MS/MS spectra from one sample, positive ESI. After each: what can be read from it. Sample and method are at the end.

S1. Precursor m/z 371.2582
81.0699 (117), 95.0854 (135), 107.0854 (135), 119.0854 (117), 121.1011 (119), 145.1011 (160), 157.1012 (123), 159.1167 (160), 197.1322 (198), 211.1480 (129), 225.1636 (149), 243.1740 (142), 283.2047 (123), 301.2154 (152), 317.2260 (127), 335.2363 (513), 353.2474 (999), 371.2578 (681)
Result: Ion formula C24H35O3+; adduct and structure open. Estimated probability 1.00. Elutes at 235 s.
Annotated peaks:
  81.0699 = C6H9+
  95.0854 = C7H11+
  107.0854 = C8H11+
  119.0854 = C9H11+
  121.1011 = C9H13+
  145.1011 = C11H13+
  157.1012 = C12H13+
  159.1167 = C12H15+
  197.1322 = C15H17+ (loss of C9H18O3)
  211.1480 = C16H19+ (loss of C8H16O3)
  225.1636 = C17H21+ (loss of C7H14O3)
  243.1740 = C17H23O+ (loss of C7H12O2)
  283.2047 = C20H27O+ (loss of C4H8O2)
  301.2154 = C20H29O2+ (loss of C4H6O)
  317.2260 = C24H29+ (loss of 3 H2O)
  335.2363 = C24H31O+ (loss of 2 H2O)
  353.2474 = C24H33O2+ (loss of H2O)
  371.2578 = C24H35O3+ (precursor)

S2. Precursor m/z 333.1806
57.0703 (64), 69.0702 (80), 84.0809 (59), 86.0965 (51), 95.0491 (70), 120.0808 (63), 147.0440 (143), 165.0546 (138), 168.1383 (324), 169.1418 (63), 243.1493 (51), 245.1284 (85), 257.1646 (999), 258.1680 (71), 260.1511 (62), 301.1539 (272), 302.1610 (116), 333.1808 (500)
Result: Best ion formula, uncertain: C18H25N2O4+. Estimated probability 0.52. Elutes at 235 s.
Annotated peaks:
  57.0703 = C4H9+
  69.0702 = C5H9+
  84.0809 = C5H10N+
  86.0965 = C5H12N+
  95.0491 = C6H7O+
  120.0808 = C8H10N+
  147.0440 = C9H7O2+ (loss of C9H18N2O2)
  165.0546 = C9H9O3+ (loss of C9H16N2O)
  168.1383 = C10H18NO+ (loss of C8H7NO3)
  243.1493 = C15H19N2O+ (loss of C3H6O3)
  245.1284 = C14H17N2O2+ (loss of C4H8O2)
  257.1646 = C16H21N2O+ (loss of C2H4O3)
  301.1539 = C17H21N2O3+ (loss of CH4O)
  333.1808 = C18H25N2O4+ (precursor)
Chance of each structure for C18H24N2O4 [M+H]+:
  Isoxaben, CCC(C)(CC)c1cc(NC(=O)c2c(OC)cccc2OC)on1, p=30%
  other, p=70%

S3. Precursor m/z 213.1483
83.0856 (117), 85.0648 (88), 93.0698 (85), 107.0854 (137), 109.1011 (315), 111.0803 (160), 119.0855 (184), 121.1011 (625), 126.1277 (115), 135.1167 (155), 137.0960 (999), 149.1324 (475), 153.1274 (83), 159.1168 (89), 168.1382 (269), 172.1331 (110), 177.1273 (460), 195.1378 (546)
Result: Likely formula C12H20O3 ([M+H]+, ion C12H21O3+). Estimated probability 0.92. Elutes at 233 s.
Annotated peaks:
  83.0856 = C6H11+ (loss of C6H10O3)
  85.0648 = C5H9O+ (loss of C7H12O2)
  93.0698 = C7H9+ (loss of C5H12O3)
  107.0854 = C8H11+ (loss of C4H10O3)
  109.1011 = C8H13+ (loss of C4H8O3)
  111.0803 = C7H11O+ (loss of C5H10O2)
  119.0855 = C9H11+ (loss of C3H10O3)
  121.1011 = C9H13+ (loss of C3H8O3)
  135.1167 = C10H15+ (loss of C2H6O3)
  137.0960 = C9H13O+ (loss of C3H8O2)
  149.1324 = C11H17+ (loss of CH2O2 + H2O)
  153.1274 = C10H17O+ (loss of C2H4O2)
  159.1168 = C12H15+ (loss of 3 H2O)
  177.1273 = C12H17O+ (loss of 2 H2O)
  195.1378 = C12H19O2+ (loss of H2O)

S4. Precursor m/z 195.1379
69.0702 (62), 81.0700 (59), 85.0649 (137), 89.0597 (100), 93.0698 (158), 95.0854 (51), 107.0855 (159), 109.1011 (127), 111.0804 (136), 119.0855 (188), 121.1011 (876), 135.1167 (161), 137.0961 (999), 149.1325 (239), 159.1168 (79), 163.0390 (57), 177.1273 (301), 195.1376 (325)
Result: Ion formula C12H19O2+; adduct and structure open. Estimated probability 1.00. Elutes at 231 s.
Annotated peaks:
  69.0702 = C5H9+ (loss of C7H10O2)
  81.0700 = C6H9+ (loss of C6H10O2)
  85.0649 = C5H9O+ (loss of C7H10O)
  93.0698 = C7H9+ (loss of C5H10O2)
  95.0854 = C7H11+ (loss of C5H8O2)
  107.0855 = C8H11+ (loss of C4H8O2)
  109.1011 = C8H13+ (loss of C4H6O2)
  111.0804 = C7H11O+ (loss of C5H8O)
  119.0855 = C9H11+ (loss of C3H8O2)
  121.1011 = C9H13+ (loss of C3H6O2)
  135.1167 = C10H15+ (loss of C2H4O2)
  137.0961 = C9H13O+ (loss of C3H6O)
  149.1325 = C11H17+ (loss of CH2O2)
  159.1168 = C12H15+ (loss of 2 H2O)
  177.1273 = C12H17O+ (loss of H2O)
  195.1376 = C12H19O2+ (precursor)

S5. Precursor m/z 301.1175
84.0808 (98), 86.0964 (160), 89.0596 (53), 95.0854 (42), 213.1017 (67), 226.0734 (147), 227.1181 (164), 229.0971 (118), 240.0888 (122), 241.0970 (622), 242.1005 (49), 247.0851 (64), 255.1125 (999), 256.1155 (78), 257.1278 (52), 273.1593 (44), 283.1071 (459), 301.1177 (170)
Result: Likely formula C16H16N2O4 ([M+H]+, ion C16H17N2O4+). Estimated probability 0.88. Elutes at 233 s.
Annotated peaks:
  84.0808 = C5H10N+
  95.0854 = C7H11+
  213.1017 = C13H13N2O+ (loss of C3H4O3)
  226.0734 = C13H10N2O2+•
  227.1181 = C14H15N2O+ (loss of C2H2O3)
  229.0971 = C13H13N2O2+ (loss of C3H4O2)
  240.0888 = C14H12N2O2+•
  241.0970 = C14H13N2O2+ (loss of C2H4O2)
  255.1125 = C15H15N2O2+ (loss of CH2O2)
  257.1278 = C15H17N2O2+ (loss of CO2)
  283.1071 = C16H15N2O3+ (loss of H2O)
  301.1177 = C16H17N2O4+ (precursor)
Chance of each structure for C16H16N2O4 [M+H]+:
  C=CC1=C(C)C(=CC2=NC(=O)C(CCC(=O)O)=C2C)NC1=O, p=10%
  other, p=90%

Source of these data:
Species: Homo sapiens
MS platform: Q Exactive
Study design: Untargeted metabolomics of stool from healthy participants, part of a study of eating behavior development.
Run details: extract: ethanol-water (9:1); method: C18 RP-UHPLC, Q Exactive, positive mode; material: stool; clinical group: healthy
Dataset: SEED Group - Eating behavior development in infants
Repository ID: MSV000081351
